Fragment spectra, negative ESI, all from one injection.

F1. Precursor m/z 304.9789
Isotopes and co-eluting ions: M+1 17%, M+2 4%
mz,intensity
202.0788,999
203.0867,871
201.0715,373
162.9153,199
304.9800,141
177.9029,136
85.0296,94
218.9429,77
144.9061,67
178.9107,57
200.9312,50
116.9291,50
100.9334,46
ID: No annotation. Elutes at 7.8 min. CE 40.

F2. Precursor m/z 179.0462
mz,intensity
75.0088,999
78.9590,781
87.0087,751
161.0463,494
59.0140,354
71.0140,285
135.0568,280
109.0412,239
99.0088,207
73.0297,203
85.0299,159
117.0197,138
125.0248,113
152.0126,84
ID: Composition C8H7N2O3-; not identified further. Elutes at 6.6 min. CE 40.
Peaks:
- m/z 59.0140 C2H3O2-
- m/z 71.0140 C3H3O2-
- m/z 75.0088 C2H3O3-
- m/z 85.0299 C4H5O2- (loss of C4H2N2O)
- m/z 87.0087 C3H3O3- (loss of C5H4N2)
- m/z 99.0088 C4H3O3- (loss of C4H4N2)
- m/z 109.0412 C5H5N2O- (loss of C3H2O2)
- m/z 125.0248 C6H5O3- (loss of C2H2N2)
- m/z 135.0568 C7H7N2O- (loss of CO2)

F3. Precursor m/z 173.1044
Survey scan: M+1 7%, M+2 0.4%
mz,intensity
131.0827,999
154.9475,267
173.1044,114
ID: C6H14N4O2, seen as [M-H]-; assigned to Arginine, NC(N)=NCCCC(N)C(=O)O. Class: Carboxylic acids and derivatives. Elutes at 6.9 min. CE 40.
Peaks:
- m/z 131.0827 C5H11N2O2- (loss of CH2N2)
- m/z 173.1044 C6H13N4O2- (precursor)
Ranked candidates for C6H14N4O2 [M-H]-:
- Arginine, NC(N)=NCCCC(N)C(=O)O, p=0.90
- something else, p=0.10

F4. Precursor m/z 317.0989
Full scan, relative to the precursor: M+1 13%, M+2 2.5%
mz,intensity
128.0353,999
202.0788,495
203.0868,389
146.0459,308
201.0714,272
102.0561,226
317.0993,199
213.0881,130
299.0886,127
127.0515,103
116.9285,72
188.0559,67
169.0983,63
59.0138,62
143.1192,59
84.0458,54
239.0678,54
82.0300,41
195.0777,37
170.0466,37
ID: C12H17N2O8-; most likely C12H18N2O8 as [M-H]-. No structure assigned. Class: Carboxylic acids and derivatives. Elutes at 6.2 min. CE 40.
Peaks:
- m/z 59.0138 C2H3O2-
- m/z 82.0300 C4H4NO-
- m/z 84.0458 C4H6NO-
- m/z 102.0561 C4H8NO2-
- m/z 127.0515 C5H7N2O2-
- m/z 128.0353 C5H6NO3-
- m/z 146.0459 C5H8NO4-
- m/z 169.0983 C8H13N2O2-
- m/z 188.0559 C7H10NO5-
- m/z 213.0881 C9H13N2O4-
- m/z 239.0678 C10H11N2O5- (loss of C2H6O3)
- m/z 299.0886 C12H15N2O7- (loss of H2O)
- m/z 317.0993 C12H17N2O8- (precursor)
Ranked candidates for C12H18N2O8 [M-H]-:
- CC(=O)NC(CCC(=O)O)C(=O)NC(CCC(=O)O)C(=O)O, p=0.48
- something else, p=0.52

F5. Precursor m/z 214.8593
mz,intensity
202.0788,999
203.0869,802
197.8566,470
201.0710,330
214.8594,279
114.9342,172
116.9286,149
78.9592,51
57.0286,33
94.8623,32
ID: Not annotated. Elutes at 8.2 min. CE 40.

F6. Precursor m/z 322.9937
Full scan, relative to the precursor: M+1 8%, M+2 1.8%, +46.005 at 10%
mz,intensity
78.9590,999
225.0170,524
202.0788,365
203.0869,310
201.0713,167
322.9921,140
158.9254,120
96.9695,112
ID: C6H13O11P2-; most likely C6H14O11P2 as [M-H]-. No structure assigned. Class: Organooxygen compounds. Elutes at 6.2 min. CE 40.
Peaks:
- m/z 78.9590 O3P-
- m/z 96.9695 H2O4P-
- m/z 225.0170 C6H10O7P- (loss of H3PO4)
- m/z 322.9921 C6H13O11P2- (precursor)
Ranked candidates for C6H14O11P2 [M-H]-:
- CC1OC(OP(=O)(O)OP(=O)(O)O)C(O)C(O)C1O, p=0.18
- CC1OC(OP(=O)(O)O)C(OP(=O)(O)O)C(O)C1O (in silico), p=0.04
- something else, p=0.78

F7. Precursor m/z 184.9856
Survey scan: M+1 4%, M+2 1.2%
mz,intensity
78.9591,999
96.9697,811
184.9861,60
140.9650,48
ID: C3H6O7P-; most likely C3H7O7P as [M-H]-. No structure assigned. Elutes at 6.3 min. CE 50.
Peaks:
- m/z 78.9591 O3P-
- m/z 96.9697 H2O4P- (loss of C3H4O3)
- m/z 184.9861 C3H6O7P- (precursor)
Ranked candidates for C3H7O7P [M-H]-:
- 3-phosphoglyceric acid, O=C(O)C(O)COP(=O)(O)O, p=0.30
- 2-phosphoglyceric acid, O=C(O)C(CO)OP(=O)(O)O, p=0.25
- phosphono 2,3-dihydroxypropanoate, O=C(OP(=O)(O)O)C(O)CO, p=0.07
- something else, p=0.38

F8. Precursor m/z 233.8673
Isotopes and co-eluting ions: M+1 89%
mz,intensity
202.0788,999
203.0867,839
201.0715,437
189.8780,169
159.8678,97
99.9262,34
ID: Not annotated. Elutes at 8.0 min. CE 40.

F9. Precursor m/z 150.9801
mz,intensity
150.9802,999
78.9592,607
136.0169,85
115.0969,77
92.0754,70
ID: C3H4O5P-; most likely C3H5O5P as [M-H]-. No structure assigned. Elutes at 6.0 min. CE 30.
Peaks:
- m/z 78.9592 O3P- (loss of C3H4O2)
- m/z 150.9802 C3H4O5P- (precursor)
Ranked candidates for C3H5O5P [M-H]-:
- 2-oxabicyclo[1.1.0]butan-4-yl dihydrogen phosphate, O=P(O)(O)OC1C2OC21, p=0.14
- phosphono prop-2-enoate, C=CC(=O)OP(=O)(O)O, p=0.04
- 3-oxoprop-1-en-2-yl dihydrogen phosphate, C=C(C=O)OP(=O)(O)O, p=0.03
- something else, p=0.79

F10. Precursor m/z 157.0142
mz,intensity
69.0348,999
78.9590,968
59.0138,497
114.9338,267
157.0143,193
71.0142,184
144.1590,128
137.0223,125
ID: C6H5O5-; most likely C6H6O5 as [M-H]-. No structure assigned. Elutes at 6.5 min. CE 40.
Peaks:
- m/z 59.0138 C2H3O2- (loss of C4H2O3)
- m/z 69.0348 C4H5O- (loss of C2O4)
- m/z 71.0142 C3H3O2- (loss of C3H2O3)
- m/z 157.0143 C6H5O5- (precursor)
Ranked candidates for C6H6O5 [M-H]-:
- Maleylacetic acid, O=C(O)C=CC(=O)CC(=O)O, p=0.44
- 2-[(2S)-3-hydroxy-5-oxo-2H-furan-2-yl]acetic acid, O=C(O)CC1OC(=O)C=C1O, p=0.08
- 3-hydroxy-cis,cis-muconic acid, O=C(O)C=CC(O)=CC(=O)O, p=0.06
- something else, p=0.42

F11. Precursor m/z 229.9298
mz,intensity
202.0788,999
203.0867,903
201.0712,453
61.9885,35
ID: No confident match or formula. Elutes at 7.4 min. CE 40.

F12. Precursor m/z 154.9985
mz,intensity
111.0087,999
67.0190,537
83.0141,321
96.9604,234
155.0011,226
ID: C6H3O5-; most likely C6H4O5 as [M-H]-. No structure assigned. Elutes at 6.6 min. CE 40.
Peaks:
- m/z 67.0190 C4H3O- (loss of C2O4)
- m/z 83.0141 C4H3O2- (loss of C2O3)
- m/z 111.0087 C5H3O3- (loss of CO2)
Ranked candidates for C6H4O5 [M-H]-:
- 2,5-Furandicarboxylic acid, O=C(O)c1ccc(C(=O)O)o1, p=0.36
- 2-hydroxy-6-oxopyran-4-carboxylic acid, O=C(O)c1cc(O)oc(=O)c1, p=0.21
- 2,6-dioxo-3H-pyran-3-carboxylic acid, O=C1C=CC(C(=O)O)C(=O)O1, p=0.07
- 2-(2,5-dioxofuran-3-yl)acetic acid, O=C(O)CC1=CC(=O)OC1=O, p=0.07
- something else, p=0.29

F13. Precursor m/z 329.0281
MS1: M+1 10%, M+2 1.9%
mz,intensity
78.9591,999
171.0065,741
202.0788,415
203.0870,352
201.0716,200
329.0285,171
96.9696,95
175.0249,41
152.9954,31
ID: C9H14O11P-; most likely C9H15O11P as [M-H]-. No structure assigned. Elutes at 6.1 min. CE 40.
Peaks:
- m/z 78.9591 O3P-
- m/z 96.9696 H2O4P-
- m/z 171.0065 C3H8O6P-
- m/z 175.0249 C6H7O6-
- m/z 329.0285 C9H14O11P- (precursor)
Ranked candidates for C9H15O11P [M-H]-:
- O=C1OC(C(O)CO)C(OP(=O)(O)OCC(O)CO)C1=O, p=0.28
- O=C1OC(C(O)CO)C(O)=C1OP(=O)(O)OCC(O)CO (in silico), p=0.10
- something else, p=0.62

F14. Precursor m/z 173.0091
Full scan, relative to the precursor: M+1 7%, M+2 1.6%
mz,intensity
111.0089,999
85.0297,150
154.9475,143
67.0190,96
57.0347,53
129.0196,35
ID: Composition C6H5O6-; not identified further. Class: Carboxylic acids and derivatives. Elutes at 6.4 min. CE 40.
Peaks:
- m/z 57.0347 C3H5O-
- m/z 67.0190 C4H3O-
- m/z 85.0297 C4H5O2- (loss of C2O4)
- m/z 111.0089 C5H3O3- (loss of CH2O3)

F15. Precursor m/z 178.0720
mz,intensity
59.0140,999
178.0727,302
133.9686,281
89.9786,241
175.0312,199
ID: Composition C6H12NO5-; not identified further. Elutes at 7.5 min. CE 30.
Peaks:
- m/z 59.0140 C2H3O2-
- m/z 178.0727 C6H12NO5- (precursor)
Ranked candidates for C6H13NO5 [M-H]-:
- Glucosamine, NC1C(O)OC(CO)C(O)C1O, p=0.16
- Kanosamine, NC(C(O)C=O)C(O)C(O)CO, p=0.04
- something else, p=0.80

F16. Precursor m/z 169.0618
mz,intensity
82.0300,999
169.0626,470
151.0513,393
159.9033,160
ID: C7H9N2O3-; most likely C7H10N2O3 as [M-H]-. No structure assigned. Elutes at 6.6 min. CE 40.
Peaks:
- m/z 82.0300 C4H4NO- (loss of C3H5NO2)
- m/z 151.0513 C7H7N2O2- (loss of H2O)
- m/z 169.0626 C7H9N2O3- (precursor)

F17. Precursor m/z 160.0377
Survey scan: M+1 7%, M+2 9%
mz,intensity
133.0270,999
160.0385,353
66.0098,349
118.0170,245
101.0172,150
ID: C5H2N7-; most likely C5H3N7 as [M-H]-. No structure assigned. Elutes at 9.6 min. CE 40.
Ranked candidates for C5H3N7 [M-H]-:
- N#CNc1nc(N)nc(C#N)n1 (in silico), p=0.13
- [4-(cyanoamino)-1,3,5-triazin-2-yl]cyanamide, N#CNc1ncnc(NC#N)n1, p=0.06
- N#Cc1nnc2ncnn2c1N, p=0.04
- N#Cc1nc(-n2cnnc2)n[nH]1 (in silico), p=0.03
- something else, p=0.74

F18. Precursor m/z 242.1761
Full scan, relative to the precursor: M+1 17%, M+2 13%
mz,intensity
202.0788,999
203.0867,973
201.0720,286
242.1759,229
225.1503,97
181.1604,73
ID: No confident match or formula. Elutes at 9.1 min. CE 40.

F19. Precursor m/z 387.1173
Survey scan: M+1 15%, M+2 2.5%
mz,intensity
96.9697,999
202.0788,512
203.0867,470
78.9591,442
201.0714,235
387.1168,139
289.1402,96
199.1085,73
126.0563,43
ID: C12H24N2O10P-; most likely C12H25N2O10P as [M-H]-. No structure assigned. Elutes at 6.0 min. CE 40.
Peaks:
- m/z 78.9591 O3P-
- m/z 96.9697 H2O4P-
- m/z 126.0563 C6H8NO2-
- m/z 199.1085 C9H15N2O3-
- m/z 289.1402 C12H21N2O6- (loss of H3PO4)
- m/z 387.1168 C12H24N2O10P- (precursor)

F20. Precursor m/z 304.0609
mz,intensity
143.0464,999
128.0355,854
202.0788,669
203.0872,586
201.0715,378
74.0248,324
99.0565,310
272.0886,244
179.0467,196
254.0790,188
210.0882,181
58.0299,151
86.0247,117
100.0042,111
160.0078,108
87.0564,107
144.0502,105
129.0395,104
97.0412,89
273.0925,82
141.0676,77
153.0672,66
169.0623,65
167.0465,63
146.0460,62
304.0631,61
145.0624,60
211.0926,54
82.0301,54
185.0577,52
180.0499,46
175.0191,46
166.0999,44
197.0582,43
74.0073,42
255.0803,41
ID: C10H14N3O6S-; most likely C10H15N3O6S as [M-H]-. No structure assigned. Class: Carboxylic acids and derivatives. Elutes at 6.6 min. CE 40.
Peaks:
- m/z 58.0299 C2H4NO-
- m/z 74.0073 C2H4NS-
- m/z 74.0248 C2H4NO2-
- m/z 82.0301 C4H4NO-
- m/z 86.0247 C3H4NO2-
- m/z 87.0564 C3H7N2O-
- m/z 97.0412 C4H5N2O-
- m/z 99.0565 C4H7N2O-
- m/z 100.0042 C3H2NO3-
- m/z 128.0355 C5H6NO3-
- m/z 141.0676 C6H9N2O2-
- m/z 143.0464 C5H7N2O3-
- m/z 145.0624 C5H9N2O3-
- m/z 146.0460 C5H8NO4-
- m/z 153.0672 C7H9N2O2-
- m/z 160.0078 C5H6NO3S-
- m/z 167.0465 C7H7N2O3-
- m/z 169.0623 C7H9N2O3-
- m/z 175.0191 C5H7N2O3S-
- m/z 179.0467 C8H7N2O3-
- m/z 185.0577 C7H9N2O4-
- m/z 210.0882 C9H12N3O3- (loss of CH2O3S)
- m/z 254.0790 C10H12N3O5- (loss of H2OS)
- m/z 272.0886 C10H14N3O6- (loss of S)
- m/z 304.0631 C10H14N3O6S- (precursor)

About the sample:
Acquired on: Thermo Orbitrap Exploris 120
Run type: pooled QC
Sample metadata: material: Colon; chromatography: HILIC; Premier ZHILIC column (2.1 × 100 mm, 1.7 μm)
Study: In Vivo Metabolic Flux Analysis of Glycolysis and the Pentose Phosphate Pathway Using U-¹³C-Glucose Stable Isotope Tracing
